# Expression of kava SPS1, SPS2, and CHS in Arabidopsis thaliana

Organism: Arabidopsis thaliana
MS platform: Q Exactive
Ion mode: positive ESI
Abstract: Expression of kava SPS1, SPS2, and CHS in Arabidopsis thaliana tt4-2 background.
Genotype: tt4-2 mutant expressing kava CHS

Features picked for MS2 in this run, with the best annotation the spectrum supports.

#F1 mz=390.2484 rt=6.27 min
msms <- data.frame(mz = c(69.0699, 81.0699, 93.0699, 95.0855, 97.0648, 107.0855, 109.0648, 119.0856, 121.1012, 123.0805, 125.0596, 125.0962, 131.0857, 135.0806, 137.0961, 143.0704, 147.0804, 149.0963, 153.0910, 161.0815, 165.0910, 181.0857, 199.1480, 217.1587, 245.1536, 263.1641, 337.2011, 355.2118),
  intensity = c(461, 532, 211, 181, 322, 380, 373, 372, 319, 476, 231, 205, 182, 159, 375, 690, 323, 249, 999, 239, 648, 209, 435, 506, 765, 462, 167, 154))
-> C19H36NO7+; most likely C19H32O7 as [M+NH4]+. No structure assigned. Confidence 0.99.
Peaks: 69.0699 C5H9+; 81.0699 C6H9+; 93.0699 C7H9+; 95.0855 C7H11+; 97.0648 C6H9O+; 107.0855 C8H11+; 109.0648 C7H9O+; 119.0856 C9H11+; 121.1012 C9H13+; 123.0805 C8H11O+; 125.0596 C7H9O2+; 125.0962 C8H13O+; 131.0857 C10H11+; 135.0806 C9H11O+; 137.0961 C9H13O+; 143.0704 C7H11O3+; 147.0804 C10H11O+; 149.0963 C10H13O+; 153.0910 C9H13O2+; 161.0815 C7H13O4+; 165.0910 C10H13O2+; 181.0857 C10H13O3+; 199.1480 C15H19+ (loss of C4H17NO7); 245.1536 C16H21O2+ (loss of C3H15NO5); 263.1641 C16H23O3+ (loss of C3H13NO4); 337.2011 C19H29O5+ (loss of 2 H2O + NH3); 355.2118 C19H31O6+ (loss of H2O + NH3)

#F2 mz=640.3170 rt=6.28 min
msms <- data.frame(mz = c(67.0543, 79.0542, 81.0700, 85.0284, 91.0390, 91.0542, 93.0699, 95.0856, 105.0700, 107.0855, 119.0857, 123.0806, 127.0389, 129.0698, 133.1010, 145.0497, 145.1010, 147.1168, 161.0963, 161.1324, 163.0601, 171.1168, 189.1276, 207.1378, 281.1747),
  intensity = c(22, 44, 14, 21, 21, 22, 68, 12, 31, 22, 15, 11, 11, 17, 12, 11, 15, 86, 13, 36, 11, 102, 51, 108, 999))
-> C28H50NO15+; most likely C28H46O15 as [M+NH4]+. No structure assigned. Confidence 0.98.
Peaks: 79.0542 C6H7+; 93.0699 C7H9+; 147.1168 C11H15+; 171.1168 C13H15+; 189.1276 C13H17O+; 207.1378 C13H19O2+; 281.1747 C16H25O4+

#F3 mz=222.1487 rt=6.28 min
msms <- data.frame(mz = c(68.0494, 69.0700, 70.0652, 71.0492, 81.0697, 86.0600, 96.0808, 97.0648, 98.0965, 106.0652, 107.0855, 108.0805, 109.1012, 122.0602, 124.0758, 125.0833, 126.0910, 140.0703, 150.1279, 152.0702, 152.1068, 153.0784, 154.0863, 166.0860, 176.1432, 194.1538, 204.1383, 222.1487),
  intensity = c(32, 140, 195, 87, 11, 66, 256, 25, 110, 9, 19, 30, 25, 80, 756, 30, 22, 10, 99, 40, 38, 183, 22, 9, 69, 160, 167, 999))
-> The ion is C13H20NO2+. Confidence 0.98.
Peaks: 68.0494 C4H6N+ (loss of C9H14O2); 69.0700 C5H9+ (loss of C8H11NO2); 70.0652 C4H8N+ (loss of C9H12O2); 71.0492 C4H7O+ (loss of C9H13NO); 86.0600 C4H8NO+ (loss of C9H12O); 96.0808 C6H10N+ (loss of C7H10O2); 98.0965 C6H12N+ (loss of C7H8O2); 122.0602 C7H8NO+ (loss of C6H12O); 124.0758 C7H10NO+ (loss of C6H10O); 150.1279 C10H16N+ (loss of C3H4O2); 152.0702 C8H10NO2+ (loss of C5H10); 152.1068 C9H14NO+ (loss of C4H6O); 153.0784 C8H11NO2+•; 176.1432 C12H18N+ (loss of CH2O2); 194.1538 C12H20NO+ (loss of CO); 204.1383 C13H18NO+ (loss of H2O); 222.1487 C13H20NO2+ precursor

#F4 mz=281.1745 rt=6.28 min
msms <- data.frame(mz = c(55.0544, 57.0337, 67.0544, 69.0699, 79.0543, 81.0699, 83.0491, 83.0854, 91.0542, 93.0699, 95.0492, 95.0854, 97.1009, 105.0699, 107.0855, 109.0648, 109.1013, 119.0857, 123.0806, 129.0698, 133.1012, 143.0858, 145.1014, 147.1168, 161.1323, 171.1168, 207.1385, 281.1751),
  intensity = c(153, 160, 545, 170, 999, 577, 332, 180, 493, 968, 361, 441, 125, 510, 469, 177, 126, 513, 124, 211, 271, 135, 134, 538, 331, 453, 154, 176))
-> The ion is C16H25O4+. Confidence 1.00.
Peaks: 55.0544 C4H7+; 57.0337 C3H5O+; 67.0544 C5H7+; 69.0699 C5H9+; 79.0543 C6H7+; 81.0699 C6H9+; 83.0491 C5H7O+ (loss of C11H18O3); 83.0854 C6H11+ (loss of C10H14O4); 91.0542 C7H7+ (loss of C9H18O4); 93.0699 C7H9+ (loss of C9H16O4); 95.0492 C6H7O+ (loss of C10H18O3); 95.0854 C7H11+ (loss of C9H14O4); 97.1009 C7H13+ (loss of C9H12O4); 105.0699 C8H9+ (loss of C8H16O4); 107.0855 C8H11+ (loss of C8H14O4); 109.0648 C7H9O+ (loss of C9H16O3); 109.1013 C8H13+ (loss of C8H12O4); 119.0857 C9H11+ (loss of C7H14O4); 123.0806 C8H11O+ (loss of C8H14O3); 129.0698 C10H9+ (loss of C6H16O4); 133.1012 C10H13+ (loss of C6H12O4); 143.0858 C11H11+ (loss of C5H14O4); 145.1014 C11H13+ (loss of C5H12O4); 147.1168 C11H15+ (loss of C5H10O4); 161.1323 C12H17+ (loss of C4H8O4); 171.1168 C13H15+ (loss of C3H10O4); 207.1385 C13H19O2+ (loss of C3H6O2); 281.1751 C16H25O4+ precursor

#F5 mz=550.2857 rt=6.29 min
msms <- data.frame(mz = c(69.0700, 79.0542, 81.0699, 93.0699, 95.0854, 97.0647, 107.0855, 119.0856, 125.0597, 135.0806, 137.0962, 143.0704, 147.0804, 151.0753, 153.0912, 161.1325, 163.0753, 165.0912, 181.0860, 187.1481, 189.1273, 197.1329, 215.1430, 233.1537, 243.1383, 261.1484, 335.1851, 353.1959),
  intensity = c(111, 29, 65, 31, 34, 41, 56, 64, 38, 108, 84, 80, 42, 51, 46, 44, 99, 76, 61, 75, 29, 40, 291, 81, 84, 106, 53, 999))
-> C25H44NO12+; most likely C25H40O12 as [M+NH4]+. No structure assigned. Confidence 0.97.
Peaks: 69.0700 C5H9+; 81.0699 C6H9+; 97.0647 C6H9O+; 107.0855 C8H11+; 119.0856 C9H11+; 135.0806 C9H11O+; 137.0962 C9H13O+; 143.0704 C7H11O3+; 147.0804 C10H11O+; 151.0753 C9H11O2+; 153.0912 C9H13O2+; 161.1325 C12H17+; 163.0753 C10H11O2+; 165.0912 C10H13O2+; 181.0860 C10H13O3+; 187.1481 C14H19+; 197.1329 C15H17+; 215.1430 C15H19O+; 233.1537 C15H21O2+; 243.1383 C16H19O2+; 261.1484 C16H21O3+; 353.1959 C19H29O6+ (loss of C6H15NO6)

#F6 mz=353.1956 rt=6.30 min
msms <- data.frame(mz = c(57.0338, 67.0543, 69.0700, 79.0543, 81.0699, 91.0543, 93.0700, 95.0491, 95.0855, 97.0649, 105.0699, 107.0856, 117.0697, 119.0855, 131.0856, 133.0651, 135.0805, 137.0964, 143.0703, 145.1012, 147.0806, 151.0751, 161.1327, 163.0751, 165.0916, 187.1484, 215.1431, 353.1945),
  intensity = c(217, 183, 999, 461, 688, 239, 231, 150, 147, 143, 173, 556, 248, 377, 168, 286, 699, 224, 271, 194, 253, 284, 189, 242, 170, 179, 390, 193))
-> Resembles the [M+H]+ spectrum of a known compound (CC1C2=CC(=O)OC2(O)CC2C1C(O)CC1C(C)(CO)CCCC21C, m/z 351.2166); the precursor differs by +O -CH2. Formula C19H28O6, [M+H]+. The formula is firmer than the structure. May be an in-source fragment of F5.
Peaks: 57.0338 C3H5O+; 67.0543 C5H7+; 69.0700 C5H9+; 79.0543 C6H7+; 81.0699 C6H9+; 91.0543 C7H7+; 93.0700 C7H9+; 95.0491 C6H7O+; 95.0855 C7H11+; 97.0649 C6H9O+; 105.0699 C8H9+; 107.0856 C8H11+; 117.0697 C9H9+; 119.0855 C9H11+; 131.0856 C10H11+; 133.0651 C9H9O+; 135.0805 C9H11O+; 137.0964 C9H13O+; 145.1012 C11H13+; 147.0806 C10H11O+; 151.0751 C9H11O2+; 161.1327 C12H17+ (loss of C7H12O6); 163.0751 C10H11O2+ (loss of C9H18O4); 353.1945 C19H29O6+ precursor

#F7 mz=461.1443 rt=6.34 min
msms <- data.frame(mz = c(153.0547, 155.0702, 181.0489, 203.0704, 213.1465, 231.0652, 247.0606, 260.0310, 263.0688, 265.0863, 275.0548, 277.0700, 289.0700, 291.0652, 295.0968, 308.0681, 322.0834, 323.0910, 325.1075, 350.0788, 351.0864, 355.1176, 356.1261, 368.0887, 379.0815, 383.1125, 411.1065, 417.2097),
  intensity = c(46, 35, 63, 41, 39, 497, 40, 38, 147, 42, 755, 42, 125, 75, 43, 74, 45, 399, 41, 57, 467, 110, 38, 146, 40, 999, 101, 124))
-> C23H25O10+; most likely C23H24O10 as [M+H]+. No structure assigned. Confidence 0.98.
Structure candidates for C23H24O10 [M+H]+, most likely first: COC(=O)C1C(C(=O)O)=Cc2cc(OC)c(O)c(OC)c2C1c1cc(OC)c(O)c(OC)c1 (in silico): 11%; something else: 89%
Peaks: 153.0547 C8H9O3+; 181.0489 C9H9O4+; 203.0704 C12H11O3+; 231.0652 C13H11O4+; 247.0606 C13H11O5+; 265.0863 C17H13O3+ (loss of C6H12O7); 275.0548 C14H11O6+ (loss of C9H14O4); 277.0700 C14H13O6+ (loss of C9H12O4); 289.0700 C15H13O6+ (loss of C8H12O4); 295.0968 C18H15O4+ (loss of C5H10O6); 323.0910 C19H15O5+ (loss of C4H10O5); 325.1075 C19H17O5+ (loss of C4H8O5); 351.0864 C20H15O6+ (loss of C3H10O4); 355.1176 C20H19O6+ (loss of C3H6O4); 368.0887 C20H16O7+•; 379.0815 C21H15O7+ (loss of C2H10O3); 383.1125 C21H19O7+ (loss of C2H6O3); 411.1065 C22H19O8+ (loss of CH6O2)

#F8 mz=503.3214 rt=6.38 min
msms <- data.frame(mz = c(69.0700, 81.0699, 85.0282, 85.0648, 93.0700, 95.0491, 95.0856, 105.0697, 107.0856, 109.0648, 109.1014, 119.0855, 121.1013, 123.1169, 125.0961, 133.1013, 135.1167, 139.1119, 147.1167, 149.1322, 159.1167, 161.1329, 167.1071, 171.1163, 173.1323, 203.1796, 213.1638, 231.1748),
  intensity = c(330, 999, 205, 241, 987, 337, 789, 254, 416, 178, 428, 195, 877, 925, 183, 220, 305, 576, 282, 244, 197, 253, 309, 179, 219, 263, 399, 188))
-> The ion is C26H47O9+. Confidence 0.93.
Peaks: 69.0700 C5H9+; 81.0699 C6H9+; 85.0282 C4H5O2+; 85.0648 C5H9O+; 93.0700 C7H9+; 95.0491 C6H7O+; 95.0856 C7H11+; 105.0697 C8H9+; 107.0856 C8H11+; 109.0648 C7H9O+; 109.1014 C8H13+; 119.0855 C9H11+; 121.1013 C9H13+; 123.1169 C9H15+; 125.0961 C8H13O+; 133.1013 C10H13+; 135.1167 C10H15+; 139.1119 C9H15O+; 147.1167 C11H15+; 149.1322 C11H17+; 159.1167 C12H15+; 161.1329 C12H17+; 167.1071 C10H15O2+; 171.1163 C13H15+; 173.1323 C13H17+; 203.1796 C15H23+; 213.1638 C16H21+; 231.1748 C16H23O+

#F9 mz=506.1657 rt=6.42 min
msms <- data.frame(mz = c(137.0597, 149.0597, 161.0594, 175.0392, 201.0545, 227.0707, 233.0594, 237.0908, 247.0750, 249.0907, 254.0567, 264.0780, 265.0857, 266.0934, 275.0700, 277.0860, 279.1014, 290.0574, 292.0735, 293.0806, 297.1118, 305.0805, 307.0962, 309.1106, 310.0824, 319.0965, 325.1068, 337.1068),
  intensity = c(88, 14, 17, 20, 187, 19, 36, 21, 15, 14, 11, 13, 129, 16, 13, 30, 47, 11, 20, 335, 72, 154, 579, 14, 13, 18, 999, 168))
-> The ion is C24H28NO11+. Confidence 0.92.
Peaks: 137.0597 C8H9O2+; 201.0545 C12H9O3+; 265.0857 C17H13O3+; 279.1014 C18H15O3+; 293.0806 C18H13O4+; 297.1118 C18H17O4+; 307.0962 C19H15O4+ (loss of C5H13NO7); 325.1068 C19H17O5+ (loss of C5H11NO6); 337.1068 C20H17O5+ (loss of C4H11NO6)

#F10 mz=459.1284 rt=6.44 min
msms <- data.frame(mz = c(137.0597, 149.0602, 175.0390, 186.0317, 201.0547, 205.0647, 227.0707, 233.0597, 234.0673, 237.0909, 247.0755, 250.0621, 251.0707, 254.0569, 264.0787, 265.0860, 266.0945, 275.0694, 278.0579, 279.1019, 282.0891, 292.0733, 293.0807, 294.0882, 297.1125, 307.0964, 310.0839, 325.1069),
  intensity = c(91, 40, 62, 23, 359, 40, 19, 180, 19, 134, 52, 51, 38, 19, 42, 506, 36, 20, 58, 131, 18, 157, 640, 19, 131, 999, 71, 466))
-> C23H23O10+; most likely C23H22O10 as [M+H]+. No structure assigned. Confidence 0.98.
Peaks: 137.0597 C8H9O2+; 175.0390 C10H7O3+; 201.0547 C12H9O3+; 205.0647 C15H9O+; 233.0597 C16H9O2+; 237.0909 C16H13O2+; 247.0755 C17H11O2+; 265.0860 C17H13O3+ (loss of C6H10O7); 279.1019 C18H15O3+ (loss of C5H8O7); 292.0733 C18H12O4+•; 293.0807 C18H13O4+ (loss of C5H10O6); 297.1125 C18H17O4+ (loss of C5H6O6); 307.0964 C19H15O4+ (loss of C4H8O6); 325.1069 C19H17O5+ (loss of C4H6O5)

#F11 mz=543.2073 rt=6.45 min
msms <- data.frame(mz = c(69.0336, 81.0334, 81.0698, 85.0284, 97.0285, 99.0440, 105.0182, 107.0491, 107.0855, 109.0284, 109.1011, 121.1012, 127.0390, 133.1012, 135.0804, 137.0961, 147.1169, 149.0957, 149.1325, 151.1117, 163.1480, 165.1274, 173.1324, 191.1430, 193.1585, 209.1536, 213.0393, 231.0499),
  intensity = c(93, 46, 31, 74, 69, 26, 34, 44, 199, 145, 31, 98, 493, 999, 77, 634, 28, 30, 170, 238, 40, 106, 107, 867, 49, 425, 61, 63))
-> The ion is C25H35O13+. Confidence 0.94.
Peaks: 69.0336 C4H5O+; 81.0334 C5H5O+; 85.0284 C4H5O2+; 97.0285 C5H5O2+; 107.0491 C7H7O+; 107.0855 C8H11+; 109.0284 C6H5O2+; 121.1012 C9H13+; 127.0390 C6H7O3+; 133.1012 C10H13+; 135.0804 C9H11O+; 137.0961 C9H13O+; 149.1325 C11H17+; 151.1117 C10H15O+; 165.1274 C11H17O+; 173.1324 C13H17+; 191.1430 C13H19O+; 193.1585 C13H21O+; 209.1536 C13H21O2+; 213.0393 C9H9O6+; 231.0499 C9H11O7+

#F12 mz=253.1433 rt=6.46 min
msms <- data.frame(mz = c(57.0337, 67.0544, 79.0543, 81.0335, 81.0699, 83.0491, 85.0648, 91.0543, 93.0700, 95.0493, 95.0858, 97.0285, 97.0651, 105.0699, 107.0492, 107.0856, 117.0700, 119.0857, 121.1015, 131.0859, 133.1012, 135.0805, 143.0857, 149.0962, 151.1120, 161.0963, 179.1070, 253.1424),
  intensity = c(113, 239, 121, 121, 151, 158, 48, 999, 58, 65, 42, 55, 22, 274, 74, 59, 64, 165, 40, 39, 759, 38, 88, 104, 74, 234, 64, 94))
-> The ion is C14H21O4+. Confidence 1.00.
Peaks: 57.0337 C3H5O+ (loss of C11H16O3); 67.0544 C5H7+ (loss of C9H14O4); 79.0543 C6H7+ (loss of C8H14O4); 81.0335 C5H5O+ (loss of C9H16O3); 81.0699 C6H9+ (loss of C8H12O4); 83.0491 C5H7O+ (loss of C9H14O3); 85.0648 C5H9O+ (loss of C9H12O3); 91.0543 C7H7+ (loss of C7H14O4); 93.0700 C7H9+ (loss of C7H12O4); 95.0493 C6H7O+ (loss of C8H14O3); 95.0858 C7H11+ (loss of C7H10O4); 97.0285 C5H5O2+ (loss of C9H16O2); 105.0699 C8H9+ (loss of C6H12O4); 107.0492 C7H7O+ (loss of C7H14O3); 107.0856 C8H11+ (loss of C6H10O4); 117.0700 C9H9+ (loss of C5H12O4); 119.0857 C9H11+ (loss of C5H10O4); 121.1015 C9H13+ (loss of C5H8O4); 133.1012 C10H13+ (loss of C4H8O4); 143.0857 C11H11+ (loss of C3H10O4); 149.0962 C10H13O+ (loss of C4H8O3); 151.1120 C10H15O+ (loss of C4H6O3); 161.0963 C11H13O+ (loss of C3H8O3); 179.1070 C11H15O2+ (loss of C3H6O2); 253.1424 C14H21O4+ precursor

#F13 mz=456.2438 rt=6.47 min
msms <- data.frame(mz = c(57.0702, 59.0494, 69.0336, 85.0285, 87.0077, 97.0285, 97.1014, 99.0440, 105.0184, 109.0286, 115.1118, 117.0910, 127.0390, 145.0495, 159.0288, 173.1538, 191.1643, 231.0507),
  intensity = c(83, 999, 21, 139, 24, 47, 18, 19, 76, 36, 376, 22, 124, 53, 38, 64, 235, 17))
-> C19H38NO11+; most likely C19H34O11 as [M+NH4]+. No structure assigned. Likely class: Fatty Acyls. Confidence 0.99.
Peaks: 57.0702 C4H9+; 59.0494 C3H7O+; 85.0285 C4H5O2+; 97.0285 C5H5O2+; 105.0184 C3H5O4+; 115.1118 C7H15O+; 127.0390 C6H7O3+; 145.0495 C6H9O4+; 173.1538 C10H21O2+; 191.1643 C10H23O3+

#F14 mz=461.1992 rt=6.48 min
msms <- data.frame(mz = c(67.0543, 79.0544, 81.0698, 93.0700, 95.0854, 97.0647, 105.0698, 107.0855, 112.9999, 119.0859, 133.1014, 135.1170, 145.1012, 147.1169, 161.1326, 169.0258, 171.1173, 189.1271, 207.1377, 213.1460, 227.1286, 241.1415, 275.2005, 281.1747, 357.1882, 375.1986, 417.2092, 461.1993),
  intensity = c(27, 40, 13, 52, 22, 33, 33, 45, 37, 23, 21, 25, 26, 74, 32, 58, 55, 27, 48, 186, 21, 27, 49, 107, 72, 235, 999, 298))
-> C19H34NaO11+; most likely C19H34O11 as [M+Na]+. No structure assigned. Another ion of the same compound would help confirm this. Confidence 0.92.
Peaks: 93.0700 C7H9+; 107.0855 C8H11+; 147.1169 C11H15+; 171.1173 C13H15+; 207.1377 C13H19O2+; 213.1460 C10H22NaO3+; 275.2005 C18H27O2+ (loss of CH7NaO9); 281.1747 C16H25O4+ (loss of C3H9NaO7); 357.1882 C16H30NaO7+ (loss of C3H4O4); 375.1986 C16H32NaO8+ (loss of C3H2O3); 417.2092 C18H34NaO9+ (loss of CO2); 461.1993 C19H34NaO11+ precursor

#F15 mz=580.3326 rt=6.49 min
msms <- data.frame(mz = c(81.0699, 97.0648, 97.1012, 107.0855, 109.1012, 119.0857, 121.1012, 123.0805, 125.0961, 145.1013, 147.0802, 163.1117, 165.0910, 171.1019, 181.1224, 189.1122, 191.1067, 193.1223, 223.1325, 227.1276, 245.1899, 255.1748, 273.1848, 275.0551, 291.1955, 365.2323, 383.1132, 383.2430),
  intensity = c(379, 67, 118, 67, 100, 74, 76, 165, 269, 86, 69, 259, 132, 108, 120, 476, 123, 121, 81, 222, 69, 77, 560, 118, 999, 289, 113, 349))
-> C27H50NO12+; most likely C27H46O12 as [M+NH4]+. No structure assigned. Confidence 0.97.
Peaks: 81.0699 C6H9+; 97.0648 C6H9O+; 97.1012 C7H13+; 107.0855 C8H11+; 109.1012 C8H13+; 119.0857 C9H11+; 121.1012 C9H13+; 123.0805 C8H11O+; 125.0961 C8H13O+; 145.1013 C11H13+; 147.0802 C10H11O+; 163.1117 C11H15O+; 165.0910 C10H13O2+; 171.1019 C9H15O3+; 181.1224 C11H17O2+; 189.1122 C9H17O4+; 191.1067 C12H15O2+; 193.1223 C12H17O2+; 223.1325 C13H19O3+; 227.1276 C12H19O4+; 245.1899 C17H25O+; 255.1748 C18H23O+; 273.1848 C18H25O2+; 275.0551 C14H11O6+; 291.1955 C18H27O3+; 383.2430 C21H35O6+ (loss of C6H15NO6)

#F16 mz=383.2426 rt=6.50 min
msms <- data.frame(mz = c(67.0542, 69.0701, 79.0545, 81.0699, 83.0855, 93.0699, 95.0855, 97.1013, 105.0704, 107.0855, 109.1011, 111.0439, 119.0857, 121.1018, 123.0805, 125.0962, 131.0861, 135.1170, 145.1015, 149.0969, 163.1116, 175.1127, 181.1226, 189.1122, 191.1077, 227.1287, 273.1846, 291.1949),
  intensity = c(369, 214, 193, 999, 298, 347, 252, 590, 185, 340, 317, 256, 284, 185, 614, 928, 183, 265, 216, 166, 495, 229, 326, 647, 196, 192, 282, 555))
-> The ion is C21H35O6+. Confidence 1.00.
Peaks: 67.0542 C5H7+; 69.0701 C5H9+; 79.0545 C6H7+; 81.0699 C6H9+; 83.0855 C6H11+; 93.0699 C7H9+; 95.0855 C7H11+; 97.1013 C7H13+; 105.0704 C8H9+; 107.0855 C8H11+; 109.1011 C8H13+; 111.0439 C6H7O2+; 119.0857 C9H11+; 121.1018 C9H13+; 123.0805 C8H11O+; 125.0962 C8H13O+; 131.0861 C10H11+; 135.1170 C10H15+; 145.1015 C11H13+; 149.0969 C10H13O+; 163.1116 C11H15O+; 175.1127 C12H15O+; 181.1226 C11H17O2+; 189.1122 C9H17O4+ (loss of C12H18O2); 191.1077 C12H15O2+ (loss of C9H20O4); 227.1287 C12H19O4+ (loss of C9H16O2); 273.1846 C18H25O2+ (loss of C3H10O4); 291.1949 C18H27O3+ (loss of C3H8O3)

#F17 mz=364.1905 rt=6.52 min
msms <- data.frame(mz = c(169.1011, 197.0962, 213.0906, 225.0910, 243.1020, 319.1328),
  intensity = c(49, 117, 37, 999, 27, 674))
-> The ion is C23H26NO3+. Confidence 0.96.
Peaks: 169.1011 C13H13+ (loss of C10H13NO3); 197.0962 C14H13O+ (loss of C9H13NO2); 225.0910 C15H13O2+ (loss of C8H13NO); 319.1328 C21H19O3+ (loss of C2H7N)

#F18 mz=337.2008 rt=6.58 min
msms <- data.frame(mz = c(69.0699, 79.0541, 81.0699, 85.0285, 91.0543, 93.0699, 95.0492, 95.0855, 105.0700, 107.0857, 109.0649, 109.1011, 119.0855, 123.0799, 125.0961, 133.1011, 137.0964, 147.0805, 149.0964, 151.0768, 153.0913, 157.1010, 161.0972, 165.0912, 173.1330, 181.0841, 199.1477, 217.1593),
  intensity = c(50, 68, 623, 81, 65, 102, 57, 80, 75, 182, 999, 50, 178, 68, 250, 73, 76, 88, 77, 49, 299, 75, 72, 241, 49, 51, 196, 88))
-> The ion is C19H29O5+. Confidence 0.99.
Peaks: 69.0699 C5H9+; 79.0541 C6H7+; 81.0699 C6H9+; 85.0285 C4H5O2+; 91.0543 C7H7+; 93.0699 C7H9+; 95.0492 C6H7O+; 95.0855 C7H11+; 105.0700 C8H9+; 107.0857 C8H11+; 109.0649 C7H9O+; 109.1011 C8H13+; 119.0855 C9H11+; 123.0799 C8H11O+; 125.0961 C8H13O+; 133.1011 C10H13+; 137.0964 C9H13O+; 147.0805 C10H11O+ (loss of C9H18O4); 149.0964 C10H13O+ (loss of C9H16O4); 153.0913 C9H13O2+ (loss of C10H16O3); 157.1010 C12H13+ (loss of C7H16O5); 165.0912 C10H13O2+ (loss of C9H16O3); 173.1330 C13H17+ (loss of C6H12O5); 199.1477 C15H19+ (loss of C4H10O5); 217.1593 C15H21O+ (loss of C4H8O4)

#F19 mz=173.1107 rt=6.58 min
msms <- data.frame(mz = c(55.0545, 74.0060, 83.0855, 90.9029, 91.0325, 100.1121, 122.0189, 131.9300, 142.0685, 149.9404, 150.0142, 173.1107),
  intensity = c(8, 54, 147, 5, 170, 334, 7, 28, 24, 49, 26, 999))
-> C8H17N2S+; most likely C8H16N2S as [M+H]+. No structure assigned. Confidence 0.97.
Structure candidates for C8H16N2S [M+H]+, most likely first: 1-cyclohexyl-3-methylthiourea, CNC(=S)NC1CCCCC1: 44%; something else: 56%
Peaks: 74.0060 C2H4NS+ (loss of C6H13N); 83.0855 C6H11+ (loss of C2H6N2S); 91.0325 C2H7N2S+ (loss of C6H10); 100.1121 C6H14N+ (loss of C2H3NS); 142.0685 C7H12NS+ (loss of CH5N); 173.1107 C8H17N2S+ precursor

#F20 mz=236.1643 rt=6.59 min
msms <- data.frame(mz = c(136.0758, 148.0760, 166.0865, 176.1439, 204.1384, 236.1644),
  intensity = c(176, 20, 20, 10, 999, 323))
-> The ion is C14H22NO2+. Confidence 1.00.
Peaks: 136.0758 C8H10NO+ (loss of C6H12O); 204.1384 C13H18NO+ (loss of CH4O); 236.1644 C14H22NO2+ precursor

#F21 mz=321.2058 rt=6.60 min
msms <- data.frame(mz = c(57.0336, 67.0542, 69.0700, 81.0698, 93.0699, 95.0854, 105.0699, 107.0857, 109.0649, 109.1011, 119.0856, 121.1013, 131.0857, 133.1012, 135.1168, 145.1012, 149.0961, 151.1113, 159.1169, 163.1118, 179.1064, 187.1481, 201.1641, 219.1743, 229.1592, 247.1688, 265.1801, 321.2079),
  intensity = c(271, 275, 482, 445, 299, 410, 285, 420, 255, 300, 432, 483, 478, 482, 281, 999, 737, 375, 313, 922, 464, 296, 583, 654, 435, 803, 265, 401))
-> The ion is C19H29O4+. May be an in-source fragment. Confidence 0.99.
Peaks: 57.0336 C3H5O+; 67.0542 C5H7+; 69.0700 C5H9+; 81.0698 C6H9+; 93.0699 C7H9+; 95.0854 C7H11+; 105.0699 C8H9+; 107.0857 C8H11+; 109.0649 C7H9O+; 109.1011 C8H13+; 119.0856 C9H11+; 121.1013 C9H13+; 131.0857 C10H11+ (loss of C9H18O4); 133.1012 C10H13+ (loss of C9H16O4); 135.1168 C10H15+ (loss of C9H14O4); 145.1012 C11H13+ (loss of C8H16O4); 149.0961 C10H13O+ (loss of C9H16O3); 151.1113 C10H15O+ (loss of C9H14O3); 159.1169 C12H15+ (loss of C7H14O4); 163.1118 C11H15O+ (loss of C8H14O3); 179.1064 C11H15O2+ (loss of C8H14O2); 187.1481 C14H19+ (loss of C5H10O4); 201.1641 C15H21+ (loss of C4H8O4); 219.1743 C15H23O+ (loss of C4H6O3); 229.1592 C16H21O+ (loss of C3H8O3); 247.1688 C16H23O2+ (loss of C3H6O2); 265.1801 C16H25O3+ (loss of C3H4O); 321.2079 C19H29O4+ precursor

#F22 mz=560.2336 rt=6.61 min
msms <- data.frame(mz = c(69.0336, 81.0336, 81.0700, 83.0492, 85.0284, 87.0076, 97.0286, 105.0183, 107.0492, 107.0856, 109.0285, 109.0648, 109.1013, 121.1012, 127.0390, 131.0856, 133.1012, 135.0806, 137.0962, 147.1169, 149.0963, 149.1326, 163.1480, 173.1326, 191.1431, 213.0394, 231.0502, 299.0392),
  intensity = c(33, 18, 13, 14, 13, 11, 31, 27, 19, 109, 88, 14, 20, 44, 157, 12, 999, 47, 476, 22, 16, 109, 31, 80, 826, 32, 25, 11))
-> C25H38NO13+; most likely C25H34O13 as [M+NH4]+. No structure assigned. Confidence 0.99.
Structure candidates for C25H34O13 [M+NH4]+, most likely first: CC1=CC(=O)CC(C)(C)C1C=CC(C)OC1OC(COC(=O)CC(=O)O)C(O)C(OC(=O)CC(=O)O)C1O (in silico): 11%; something else: 89%
Peaks: 107.0856 C8H11+; 109.0285 C6H5O2+; 121.1012 C9H13+; 127.0390 C6H7O3+; 133.1012 C10H13+; 135.0806 C9H11O+; 137.0962 C9H13O+; 149.1326 C11H17+; 173.1326 C13H17+; 191.1431 C13H19O+
